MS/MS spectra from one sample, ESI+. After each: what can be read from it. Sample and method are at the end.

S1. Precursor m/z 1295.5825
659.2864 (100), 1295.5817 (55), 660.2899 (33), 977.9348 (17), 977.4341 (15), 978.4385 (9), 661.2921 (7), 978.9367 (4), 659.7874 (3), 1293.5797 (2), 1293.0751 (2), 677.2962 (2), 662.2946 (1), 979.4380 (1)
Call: Unassigned. RT = 15.7 min

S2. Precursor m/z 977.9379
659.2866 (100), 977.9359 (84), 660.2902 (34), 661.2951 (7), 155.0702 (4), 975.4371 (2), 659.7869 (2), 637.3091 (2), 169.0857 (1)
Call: Not annotated. RT = 15.7 min

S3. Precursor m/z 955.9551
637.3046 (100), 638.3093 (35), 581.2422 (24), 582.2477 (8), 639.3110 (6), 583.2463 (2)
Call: Not annotated. RT = 15.7 min

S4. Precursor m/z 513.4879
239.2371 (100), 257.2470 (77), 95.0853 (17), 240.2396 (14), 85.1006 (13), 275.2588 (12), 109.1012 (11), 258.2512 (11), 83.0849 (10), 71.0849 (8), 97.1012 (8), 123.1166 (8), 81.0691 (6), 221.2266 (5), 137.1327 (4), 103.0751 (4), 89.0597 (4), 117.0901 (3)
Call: The ion is C32H65O4+. RT = 15.7 min.
Fragment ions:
  m/z 257.2470 C16H33O2+
  m/z 239.2371 C16H31O+
  m/z 221.2266 C16H29+
  m/z 137.1327 C10H17+
  m/z 123.1166 C9H15+
  m/z 109.1012 C8H13+
  m/z 103.0751 C5H11O2+
  m/z 97.1012 C7H13+
  m/z 95.0853 C7H11+
  m/z 85.1006 C6H13+
  m/z 83.0849 C6H11+
  m/z 81.0691 C6H9+
  m/z 71.0849 C5H11+

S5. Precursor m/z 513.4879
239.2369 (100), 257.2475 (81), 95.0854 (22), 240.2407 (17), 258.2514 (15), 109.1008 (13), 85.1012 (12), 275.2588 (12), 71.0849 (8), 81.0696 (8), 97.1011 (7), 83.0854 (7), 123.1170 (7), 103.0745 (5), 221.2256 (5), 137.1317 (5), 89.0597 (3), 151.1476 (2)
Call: The ion is C32H65O4+. Likely class: Fatty Acyls. RT = 15.8 min.
Fragment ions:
  m/z 257.2475 C16H33O2+
  m/z 239.2369 C16H31O+
  m/z 221.2256 C16H29+
  m/z 137.1317 C10H17+
  m/z 123.1170 C9H15+
  m/z 109.1008 C8H13+
  m/z 103.0745 C5H11O2+
  m/z 97.1011 C7H13+
  m/z 95.0854 C7H11+
  m/z 85.1012 C6H13+
  m/z 83.0854 C6H11+
  m/z 81.0696 C6H9+
  m/z 71.0849 C5H11+

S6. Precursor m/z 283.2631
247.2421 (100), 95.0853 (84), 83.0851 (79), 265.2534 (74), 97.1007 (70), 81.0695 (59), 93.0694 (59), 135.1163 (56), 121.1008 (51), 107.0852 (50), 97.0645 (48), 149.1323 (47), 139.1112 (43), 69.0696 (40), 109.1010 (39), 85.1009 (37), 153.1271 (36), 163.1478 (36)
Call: The ion is C18H35O2+. RT = 16.0 min.
Fragment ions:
  m/z 247.2421 C18H31+ (loss of 2 H2O)
  m/z 153.1271 C10H17O+
  m/z 149.1323 C11H17+
  m/z 139.1112 C9H15O+
  m/z 135.1163 C10H15+
  m/z 121.1008 C9H13+
  m/z 109.1010 C8H13+
  m/z 107.0852 C8H11+
  m/z 97.1007 C7H13+
  m/z 97.0645 C6H9O+
  m/z 95.0853 C7H11+
  m/z 93.0694 C7H9+
  m/z 85.1009 C6H13+
  m/z 83.0851 C6H11+
  m/z 81.0695 C6H9+
  m/z 69.0696 C5H9+

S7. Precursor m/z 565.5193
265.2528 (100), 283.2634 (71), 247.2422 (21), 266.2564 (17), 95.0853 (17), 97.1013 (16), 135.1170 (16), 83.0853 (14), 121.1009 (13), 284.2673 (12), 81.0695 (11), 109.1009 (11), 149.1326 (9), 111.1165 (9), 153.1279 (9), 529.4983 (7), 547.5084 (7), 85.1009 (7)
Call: The ion is C36H69O4+. Likely class: Fatty Acyls. RT = 16.0 min.
Fragment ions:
  m/z 547.5084 C36H67O3+ (loss of H2O)
  m/z 529.4983 C36H65O2+ (loss of 2 H2O)
  m/z 283.2634 C18H35O2+
  m/z 265.2528 C18H33O+
  m/z 247.2422 C18H31+
  m/z 153.1279 C10H17O+
  m/z 149.1326 C11H17+
  m/z 135.1170 C10H15+
  m/z 121.1009 C9H13+
  m/z 111.1165 C8H15+
  m/z 109.1009 C8H13+
  m/z 97.1013 C7H13+
  m/z 95.0853 C7H11+
  m/z 85.1009 C6H13+
  m/z 83.0853 C6H11+
  m/z 81.0695 C6H9+

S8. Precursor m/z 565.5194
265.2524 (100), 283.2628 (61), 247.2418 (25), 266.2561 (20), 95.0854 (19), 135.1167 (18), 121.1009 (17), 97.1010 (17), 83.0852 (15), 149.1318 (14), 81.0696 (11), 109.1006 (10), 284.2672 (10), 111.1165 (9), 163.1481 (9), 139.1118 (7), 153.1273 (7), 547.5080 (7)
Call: The ion is C36H69O4+. RT = 16.0 min.
Fragment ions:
  m/z 547.5080 C36H67O3+ (loss of H2O)
  m/z 283.2628 C18H35O2+
  m/z 265.2524 C18H33O+
  m/z 247.2418 C18H31+
  m/z 163.1481 C12H19+
  m/z 153.1273 C10H17O+
  m/z 149.1318 C11H17+
  m/z 139.1118 C9H15O+
  m/z 135.1167 C10H15+
  m/z 121.1009 C9H13+
  m/z 111.1165 C8H15+
  m/z 109.1006 C8H13+
  m/z 97.1010 C7H13+
  m/z 95.0854 C7H11+
  m/z 83.0852 C6H11+
  m/z 81.0696 C6H9+

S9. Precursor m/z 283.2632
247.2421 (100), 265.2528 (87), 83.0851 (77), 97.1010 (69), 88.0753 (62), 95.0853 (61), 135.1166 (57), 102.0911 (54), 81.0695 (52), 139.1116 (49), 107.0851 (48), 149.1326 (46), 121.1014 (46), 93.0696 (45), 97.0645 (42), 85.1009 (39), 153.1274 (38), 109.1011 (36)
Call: The ion is C18H35O2+. RT = 16.0 min.
Fragment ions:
  m/z 265.2528 C18H33O+ (loss of H2O)
  m/z 247.2421 C18H31+ (loss of 2 H2O)
  m/z 153.1274 C10H17O+
  m/z 149.1326 C11H17+
  m/z 139.1116 C9H15O+
  m/z 135.1166 C10H15+
  m/z 121.1014 C9H13+
  m/z 109.1011 C8H13+
  m/z 107.0851 C8H11+
  m/z 97.1010 C7H13+
  m/z 97.0645 C6H9O+
  m/z 95.0853 C7H11+
  m/z 93.0696 C7H9+
  m/z 85.1009 C6H13+
  m/z 83.0851 C6H11+
  m/z 81.0695 C6H9+

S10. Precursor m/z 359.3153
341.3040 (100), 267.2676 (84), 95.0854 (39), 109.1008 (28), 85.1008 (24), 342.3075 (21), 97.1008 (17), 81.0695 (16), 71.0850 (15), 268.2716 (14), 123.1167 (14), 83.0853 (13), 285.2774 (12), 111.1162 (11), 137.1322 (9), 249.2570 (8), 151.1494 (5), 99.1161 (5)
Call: C21H42O4, [M+H]+: MG 18:0 or an isomer (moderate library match). RT = 16.1 min.
Fragment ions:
  m/z 341.3040 C21H41O3+ (loss of H2O)
  m/z 285.2774 C18H37O2+ (loss of C3H6O2)
  m/z 267.2676 C18H35O+ (loss of C3H8O3)
  m/z 249.2570 C18H33+
  m/z 137.1322 C10H17+
  m/z 123.1167 C9H15+
  m/z 111.1162 C8H15+
  m/z 109.1008 C8H13+
  m/z 99.1161 C7H15+
  m/z 97.1008 C7H13+
  m/z 95.0854 C7H11+
  m/z 85.1008 C6H13+
  m/z 83.0853 C6H11+
  m/z 81.0695 C6H9+
  m/z 71.0850 C5H11+

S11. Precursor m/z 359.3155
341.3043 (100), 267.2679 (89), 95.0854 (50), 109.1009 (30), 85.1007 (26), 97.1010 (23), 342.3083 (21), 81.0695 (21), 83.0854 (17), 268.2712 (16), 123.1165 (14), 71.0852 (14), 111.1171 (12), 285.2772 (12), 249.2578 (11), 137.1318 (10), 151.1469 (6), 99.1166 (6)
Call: C21H42O4, [M+H]+: MG 18:0 or an isomer (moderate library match). RT = 16.2 min.
Fragment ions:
  m/z 341.3043 C21H41O3+ (loss of H2O)
  m/z 267.2679 C18H35O+ (loss of C3H8O3)
  m/z 249.2578 C18H33+
  m/z 137.1318 C10H17+
  m/z 123.1165 C9H15+
  m/z 111.1171 C8H15+
  m/z 109.1009 C8H13+
  m/z 99.1166 C7H15+
  m/z 97.1010 C7H13+
  m/z 95.0854 C7H11+
  m/z 85.1007 C6H13+
  m/z 83.0854 C6H11+
  m/z 81.0695 C6H9+
  m/z 71.0852 C5H11+

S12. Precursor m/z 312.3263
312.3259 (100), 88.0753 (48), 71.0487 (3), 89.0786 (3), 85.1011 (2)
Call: Likely formula C20H41NO ([M+H]+, ion C20H42NO+). RT = 16.9 min.
Possible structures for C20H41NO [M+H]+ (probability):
  N-hexadecylbutanamide, CCCCCCCCCCCCCCCCNC(=O)CCC: 0.07
  N-hexadecyl-2-methylpropanamide, CCCCCCCCCCCCCCCCNC(=O)C(C)C: 0.04
  not listed: 0.89
Fragment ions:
  m/z 312.3259 C20H42NO+ (precursor)
  m/z 88.0753 C4H10NO+
  m/z 85.1011 C6H13+
  m/z 71.0487 C4H7O+

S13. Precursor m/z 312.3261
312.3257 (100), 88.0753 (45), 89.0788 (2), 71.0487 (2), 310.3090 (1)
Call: The ion is C20H42NO+. RT = 16.9 min.
Fragment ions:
  m/z 312.3257 C20H42NO+ (precursor)
  m/z 88.0753 C4H10NO+

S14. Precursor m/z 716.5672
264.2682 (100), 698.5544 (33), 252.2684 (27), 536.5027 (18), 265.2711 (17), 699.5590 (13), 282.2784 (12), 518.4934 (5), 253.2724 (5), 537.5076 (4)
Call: Likely formula C40H77NO9 ([M+H]+, ion C40H78NO9+). Likely class: Sphingolipids. RT = 18.7 min.
Fragment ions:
  m/z 698.5544 C40H76NO8+ (loss of H2O)
  m/z 536.5027 C34H66NO3+
  m/z 518.4934 C34H64NO2+
  m/z 282.2784 C18H36NO+
  m/z 264.2682 C18H34N+
  m/z 252.2684 C17H34N+

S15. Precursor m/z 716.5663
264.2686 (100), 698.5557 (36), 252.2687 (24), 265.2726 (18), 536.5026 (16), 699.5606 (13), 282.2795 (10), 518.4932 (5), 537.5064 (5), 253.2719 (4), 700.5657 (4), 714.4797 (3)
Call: Level 3: C40H77NO9 | [M+H]+ | HexCer 34:1;O3 or isomer. Sum composition; the individual chains are not resolved. Belongs to hexosylceramide. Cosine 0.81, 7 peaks. RT = 18.7 min.
Fragment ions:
  m/z 698.5557 C40H76NO8+ (loss of H2O)
  m/z 536.5026 C34H66NO3+
  m/z 282.2795 C18H36NO+
  m/z 264.2686 C18H34N+
  m/z 252.2687 C17H34N+

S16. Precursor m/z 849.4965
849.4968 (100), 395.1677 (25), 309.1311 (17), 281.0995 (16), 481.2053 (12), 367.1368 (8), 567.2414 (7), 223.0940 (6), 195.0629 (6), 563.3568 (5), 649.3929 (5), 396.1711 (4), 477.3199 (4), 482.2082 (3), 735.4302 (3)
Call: No annotation. RT = 19.3 min

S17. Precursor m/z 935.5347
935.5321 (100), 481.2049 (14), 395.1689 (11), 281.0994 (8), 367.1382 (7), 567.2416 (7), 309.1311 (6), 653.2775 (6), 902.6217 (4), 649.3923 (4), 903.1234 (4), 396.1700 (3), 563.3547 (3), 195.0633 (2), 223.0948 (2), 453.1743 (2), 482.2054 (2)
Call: Unknown. RT = 19.4 min

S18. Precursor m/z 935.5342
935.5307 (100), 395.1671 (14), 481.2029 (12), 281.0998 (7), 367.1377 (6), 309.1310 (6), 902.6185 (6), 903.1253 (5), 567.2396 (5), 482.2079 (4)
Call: Unassigned. RT = 19.4 min

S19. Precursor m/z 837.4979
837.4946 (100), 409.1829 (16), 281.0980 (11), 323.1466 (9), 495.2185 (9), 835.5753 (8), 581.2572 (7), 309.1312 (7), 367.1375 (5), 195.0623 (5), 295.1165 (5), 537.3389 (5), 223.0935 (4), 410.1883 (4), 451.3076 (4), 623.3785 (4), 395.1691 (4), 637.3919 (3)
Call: Unassigned. RT = 19.5 min

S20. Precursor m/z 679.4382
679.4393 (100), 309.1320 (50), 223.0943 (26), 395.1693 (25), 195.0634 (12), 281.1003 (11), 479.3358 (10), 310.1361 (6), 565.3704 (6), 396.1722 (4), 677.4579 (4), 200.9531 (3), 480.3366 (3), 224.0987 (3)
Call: No annotation. RT = 19.8 min

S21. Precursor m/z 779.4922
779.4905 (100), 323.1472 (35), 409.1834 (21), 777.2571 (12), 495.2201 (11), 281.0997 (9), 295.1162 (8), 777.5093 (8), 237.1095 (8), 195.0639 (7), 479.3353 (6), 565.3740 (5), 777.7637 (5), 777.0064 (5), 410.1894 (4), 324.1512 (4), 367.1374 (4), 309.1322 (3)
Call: No annotation. RT = 20.2 min

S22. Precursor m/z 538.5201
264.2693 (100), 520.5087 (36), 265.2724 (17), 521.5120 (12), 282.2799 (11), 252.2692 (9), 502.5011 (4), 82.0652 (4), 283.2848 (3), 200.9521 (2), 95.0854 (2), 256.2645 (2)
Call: Level 3: Cer 18:1;O2/16:0 | C34H67NO3 | [M+H]+. RT = 21.1 min.
Fragment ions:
  m/z 520.5087 C34H66NO2+ (loss of H2O)

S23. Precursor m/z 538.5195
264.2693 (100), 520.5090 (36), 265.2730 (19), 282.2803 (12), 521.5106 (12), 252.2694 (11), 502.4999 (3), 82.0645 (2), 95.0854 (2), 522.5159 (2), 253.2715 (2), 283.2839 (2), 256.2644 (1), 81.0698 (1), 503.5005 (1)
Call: Cer 18:1;O2/16:0, C34H67NO3, [M+H]+; ceramide by its class-specific fragments. RT = 21.1 min.
Fragment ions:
  m/z 520.5090 C34H66NO2+ (loss of H2O)

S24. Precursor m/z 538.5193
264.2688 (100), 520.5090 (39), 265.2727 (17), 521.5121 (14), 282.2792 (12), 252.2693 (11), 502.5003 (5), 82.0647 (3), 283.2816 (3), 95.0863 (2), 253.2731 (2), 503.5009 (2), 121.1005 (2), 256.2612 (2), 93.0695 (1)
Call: Cer 18:1;O2/16:0, C34H67NO3, [M+H]+; ceramide by its class-specific fragments. RT = 21.3 min.
Fragment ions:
  m/z 520.5090 C34H66NO2+ (loss of H2O)
  m/z 282.2792 C18H36NO+
  m/z 264.2688 C18H34N+

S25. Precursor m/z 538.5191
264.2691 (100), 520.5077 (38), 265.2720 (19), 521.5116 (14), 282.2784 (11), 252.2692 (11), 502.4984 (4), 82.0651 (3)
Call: [M+H]+ of Cer 18:1;O2/16:0, C34H67NO3 (rule-based lipid annotation). RT = 21.4 min.
Fragment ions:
  m/z 520.5077 C34H66NO2+ (loss of H2O)
  m/z 502.4984 C34H64NO+ (loss of 2 H2O)
  m/z 282.2784 C18H36NO+
  m/z 264.2691 C18H34N+

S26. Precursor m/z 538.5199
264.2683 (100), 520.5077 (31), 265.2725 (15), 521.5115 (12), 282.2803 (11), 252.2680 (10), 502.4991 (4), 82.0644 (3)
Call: [M+H]+ of Cer 18:1;O2/16:0, C34H67NO3 (rule-based lipid annotation). RT = 21.4 min.
Fragment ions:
  m/z 520.5077 C34H66NO2+ (loss of H2O)
  m/z 264.2683 C18H34N+
  m/z 252.2680 C17H34N+

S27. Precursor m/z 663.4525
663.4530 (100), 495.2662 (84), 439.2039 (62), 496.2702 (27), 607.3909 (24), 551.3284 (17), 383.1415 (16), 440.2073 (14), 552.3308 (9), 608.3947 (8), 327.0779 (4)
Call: Level 2: Tris(2,4-di-tert-butylphenyl)phosphate | C42H63O4P | [M+H]+ | CC(C)(C)c1ccc(OP(=O)(Oc2ccc(C(C)(C)C)cc2C(C)(C)C)Oc2ccc(C(C)(C)C)cc2C(C)(C)C)c(C(C)(C)C)c1 No standard was run, so an isomer is possible. Class: Organic acids and derivatives / Organic phosphoric acids and derivatives. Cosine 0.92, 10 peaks. RT = 22.4 min.
Fragment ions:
  m/z 663.4530 C42H64O4P+ (precursor)
  m/z 607.3909 C38H56O4P+ (loss of C4H8)
  m/z 551.3284 C34H48O4P+
  m/z 495.2662 C30H40O4P+
  m/z 439.2039 C26H32O4P+
  m/z 327.0779 C18H16O4P+

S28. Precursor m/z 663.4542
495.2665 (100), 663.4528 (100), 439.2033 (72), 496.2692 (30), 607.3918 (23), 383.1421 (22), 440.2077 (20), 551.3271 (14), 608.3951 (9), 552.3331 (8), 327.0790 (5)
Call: Neutral formula C42H63O4P ([M+H]+); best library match Tris(2,4-di-tert-butylphenyl)phosphate, SMILES CC(C)(C)c1ccc(OP(=O)(Oc2ccc(C(C)(C)C)cc2C(C)(C)C)Oc2ccc(C(C)(C)C)cc2C(C)(C)C)c(C(C)(C)C)c1. (Organic acids and derivatives / Organic phosphoric acids and derivatives). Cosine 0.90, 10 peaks. RT = 22.4 min.
Fragment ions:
  m/z 663.4528 C42H64O4P+ (precursor)
  m/z 607.3918 C38H56O4P+ (loss of C4H8)
  m/z 551.3271 C34H48O4P+
  m/z 495.2665 C30H40O4P+
  m/z 439.2033 C26H32O4P+

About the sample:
MS platform: impact II
Method: positive mode, impact II
Run type: blank
Dataset: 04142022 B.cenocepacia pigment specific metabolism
